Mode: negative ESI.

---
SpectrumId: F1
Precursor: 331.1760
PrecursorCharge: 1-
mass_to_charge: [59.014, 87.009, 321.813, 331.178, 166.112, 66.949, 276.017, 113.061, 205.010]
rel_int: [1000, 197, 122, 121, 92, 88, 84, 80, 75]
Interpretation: Ion formula C16H27O7-; adduct and structure open. Confidence 0.98. Observed at 7.9 min. Collision energy 30.
Peaks:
  59.014 = C2H3O2-
  87.009 = C3H3O3-
  113.061 = C6H9O2-
  331.178 = precursor

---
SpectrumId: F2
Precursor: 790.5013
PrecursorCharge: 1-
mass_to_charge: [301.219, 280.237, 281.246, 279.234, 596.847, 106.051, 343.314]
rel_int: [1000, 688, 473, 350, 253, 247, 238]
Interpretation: Not annotated. Observed at 7.9 min. Collision energy 30.

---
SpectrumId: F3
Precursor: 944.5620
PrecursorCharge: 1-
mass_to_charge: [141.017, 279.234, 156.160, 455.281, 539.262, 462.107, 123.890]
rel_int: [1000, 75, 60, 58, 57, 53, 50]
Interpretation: Unassigned. Observed at 7.9 min. Collision energy 30.

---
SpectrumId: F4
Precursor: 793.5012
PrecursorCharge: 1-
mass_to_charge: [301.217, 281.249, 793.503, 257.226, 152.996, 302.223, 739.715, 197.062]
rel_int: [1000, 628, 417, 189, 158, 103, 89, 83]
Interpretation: Fragments are those of a phosphatidylglycerol (or its isomer BMP). Mass fits PG 18:1_20:5, C44H75O10P, as [M-H]-. Observed at 7.9 min. Collision energy 30.
Peaks:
  152.996 = C3H6O5P-
  281.249 = C18H33O2-
  301.217 = C20H29O2-
  793.503 = precursor

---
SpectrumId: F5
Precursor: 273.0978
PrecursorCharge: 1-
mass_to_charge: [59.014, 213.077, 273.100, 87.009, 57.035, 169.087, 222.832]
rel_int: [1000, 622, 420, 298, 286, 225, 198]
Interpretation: Ion formula C12H17O7-; adduct and structure open. Confidence 0.99. Observed at 7.9 min. Collision energy 30.
Peaks:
  57.035 = C3H5O-
  59.014 = C2H3O2-
  87.009 = C3H3O3-
  169.087 = C9H13O3-
  213.077 = C10H13O5- loss of C2H4O2
  273.100 = precursor

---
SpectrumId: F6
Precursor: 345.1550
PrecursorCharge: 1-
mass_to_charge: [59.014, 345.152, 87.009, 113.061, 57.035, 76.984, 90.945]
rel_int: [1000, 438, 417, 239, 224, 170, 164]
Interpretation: Ion formula C16H25O8-; adduct and structure open. Confidence 0.97. Observed at 7.9 min. Collision energy 30.
Peaks:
  57.035 = C3H5O-
  59.014 = C2H3O2-
  87.009 = C3H3O3-
  113.061 = C6H9O2-
  345.152 = precursor

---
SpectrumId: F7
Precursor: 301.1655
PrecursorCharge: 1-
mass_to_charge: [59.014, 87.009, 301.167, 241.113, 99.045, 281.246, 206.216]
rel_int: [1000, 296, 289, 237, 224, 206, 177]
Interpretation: Ion formula C15H25O6-; adduct and structure open. Confidence 1.00. Observed at 7.9 min. Collision energy 30.
Peaks:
  59.014 = C2H3O2-
  87.009 = C3H3O3-
  99.045 = C5H7O2-
  301.167 = precursor

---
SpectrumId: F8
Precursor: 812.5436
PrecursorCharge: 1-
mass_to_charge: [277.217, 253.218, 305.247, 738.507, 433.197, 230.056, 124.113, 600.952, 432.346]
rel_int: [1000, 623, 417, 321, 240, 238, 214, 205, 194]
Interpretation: Fragments are those of a phosphatidylcholine. Mass fits PC 16:1_18:3, C42H76NO8P, as [M+CH3COO]-. Chain lengths come from the fragments; sn-positions and double-bond positions are open. Observed at 7.9 min. Collision energy 30.
Peaks:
  124.113 = C8H14N-
  253.218 = C16H29O2-
  277.217 = C18H29O2-
  738.507 = C41H73NO8P- loss of C3H6O2

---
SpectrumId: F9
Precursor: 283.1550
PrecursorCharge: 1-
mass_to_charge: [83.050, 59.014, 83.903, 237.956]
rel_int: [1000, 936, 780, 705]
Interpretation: Ion formula C15H23O5-; adduct and structure open. Confidence 0.90. Observed at 7.9 min. Collision energy 30.
Peaks:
  59.014 = C2H3O2-
  83.050 = C5H7O-

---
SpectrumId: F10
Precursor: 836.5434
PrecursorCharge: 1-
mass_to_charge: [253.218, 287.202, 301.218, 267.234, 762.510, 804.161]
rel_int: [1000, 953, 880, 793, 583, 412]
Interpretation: phosphatidylcholine; PC 36:6; C44H76NO8P; [M+CH3COO]-. Sum composition; the individual chains are not resolved. Observed at 7.9 min. Collision energy 30.
Peaks:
  253.218 = C16H29O2-
  267.234 = C17H31O2-
  287.202 = C19H27O2-
  762.510 = C43H73NO8P- loss of C3H6O2

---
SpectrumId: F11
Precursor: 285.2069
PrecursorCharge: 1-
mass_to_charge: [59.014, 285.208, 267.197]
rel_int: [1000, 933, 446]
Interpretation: Ion formula C16H29O4-; adduct and structure open. Confidence 0.99. Observed at 7.9 min. Collision energy 30.
Peaks:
  59.014 = C2H3O2-
  267.197 = C16H27O3- loss of H2O
  285.208 = precursor

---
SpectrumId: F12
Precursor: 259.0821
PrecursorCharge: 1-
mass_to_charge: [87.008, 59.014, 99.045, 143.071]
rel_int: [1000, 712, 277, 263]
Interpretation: Ion formula C11H15O7-; adduct and structure open. Confidence 0.99. Observed at 7.9 min. Collision energy 30.
Peaks:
  59.014 = C2H3O2-
  87.008 = C3H3O3-
  99.045 = C5H7O2-
  143.071 = C7H11O3-

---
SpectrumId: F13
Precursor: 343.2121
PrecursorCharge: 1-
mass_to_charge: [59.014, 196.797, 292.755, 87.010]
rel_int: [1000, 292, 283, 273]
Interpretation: Ion formula C18H31O6-; adduct and structure open. Confidence 0.95. Observed at 7.9 min. Collision energy 30.
Peaks:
  59.014 = C2H3O2-

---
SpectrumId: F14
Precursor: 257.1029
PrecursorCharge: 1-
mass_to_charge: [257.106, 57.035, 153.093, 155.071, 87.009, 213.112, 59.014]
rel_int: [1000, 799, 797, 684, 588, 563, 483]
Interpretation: Ion formula C12H17O6-; adduct and structure open. Confidence 0.99. Observed at 7.9 min. Collision energy 30.
Peaks:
  57.035 = C3H5O-
  59.014 = C2H3O2-
  87.009 = C3H3O3-
  153.093 = C9H13O2-
  155.071 = C8H11O3-

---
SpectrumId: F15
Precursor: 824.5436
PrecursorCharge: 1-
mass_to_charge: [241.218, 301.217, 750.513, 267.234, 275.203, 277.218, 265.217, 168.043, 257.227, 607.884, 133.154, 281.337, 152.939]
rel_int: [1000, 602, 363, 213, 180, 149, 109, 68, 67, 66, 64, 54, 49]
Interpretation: C45H79NO10P-; most likely C43H76NO8P as [M+CH3COO]-. No structure assigned. Class: Glycerophospholipids. Confidence 0.95. Observed at 8.0 min. Collision energy 30.
Peaks:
  168.043 = C4H11NO4P-
  241.218 = C15H29O2-
  257.227 = C19H29-
  265.217 = C17H29O2-
  275.203 = C18H27O2-
  301.217 = C20H29O2-

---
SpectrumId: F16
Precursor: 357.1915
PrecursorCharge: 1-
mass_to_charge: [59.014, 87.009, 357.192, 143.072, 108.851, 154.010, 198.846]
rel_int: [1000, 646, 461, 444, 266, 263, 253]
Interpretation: Ion formula C18H29O7-; adduct and structure open. Confidence 0.99. Observed at 8.0 min. Collision energy 30.
Peaks:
  59.014 = C2H3O2-
  87.009 = C3H3O3-
  143.072 = C7H11O3-
  357.192 = precursor

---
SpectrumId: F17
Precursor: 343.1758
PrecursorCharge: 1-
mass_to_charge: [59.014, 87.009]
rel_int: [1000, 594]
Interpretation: Ion formula C17H27O7-; adduct and structure open. Confidence 0.99. Observed at 8.0 min. Collision energy 30.
Peaks:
  59.014 = C2H3O2-
  87.009 = C3H3O3-

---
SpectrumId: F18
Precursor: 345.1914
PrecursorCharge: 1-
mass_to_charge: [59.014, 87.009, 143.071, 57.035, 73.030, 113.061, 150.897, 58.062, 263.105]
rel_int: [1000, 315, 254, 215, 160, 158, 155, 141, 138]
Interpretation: Ion formula C17H29O7-; adduct and structure open. Confidence 0.98. Observed at 8.0 min. Collision energy 30.
Peaks:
  57.035 = C3H5O-
  59.014 = C2H3O2-
  73.030 = C3H5O2-
  87.009 = C3H3O3-
  113.061 = C6H9O2-
  143.071 = C7H11O3-

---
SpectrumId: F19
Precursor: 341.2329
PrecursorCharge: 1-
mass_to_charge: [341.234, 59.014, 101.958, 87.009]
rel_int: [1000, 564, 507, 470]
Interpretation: Ion formula C19H33O5-; adduct and structure open. Confidence 0.94. Observed at 8.0 min. Collision energy 30.
Peaks:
  59.014 = C2H3O2-
  87.009 = C3H3O3-
  341.234 = precursor

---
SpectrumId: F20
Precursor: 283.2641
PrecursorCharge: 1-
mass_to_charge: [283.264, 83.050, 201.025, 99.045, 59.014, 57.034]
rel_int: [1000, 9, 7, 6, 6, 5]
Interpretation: Ion formula C18H35O2-; adduct and structure open. Class: Fatty Acyls. May be an in-source fragment. Confidence 0.99. Observed at 8.0 min. Collision energy 30.
Peaks:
  57.034 = C3H5O-
  59.014 = C2H3O2-
  83.050 = C5H7O-
  99.045 = C5H7O2-
  283.264 = precursor

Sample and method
Organism or sample type: Caenorhabditis elegans
Instrument: Thermo Orbitrap ID-X Tribrid
Study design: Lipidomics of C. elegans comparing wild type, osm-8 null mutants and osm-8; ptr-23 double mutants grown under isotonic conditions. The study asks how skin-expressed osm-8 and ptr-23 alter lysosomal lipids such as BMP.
Genotype: osm-8(dr170) mutant
Time: day 1 adult
Material: whole worms (day 1 adults)
Method: negative mode lipidomics, C18
Medium: NGM plates with OP50, 51 mM NaCl
Project: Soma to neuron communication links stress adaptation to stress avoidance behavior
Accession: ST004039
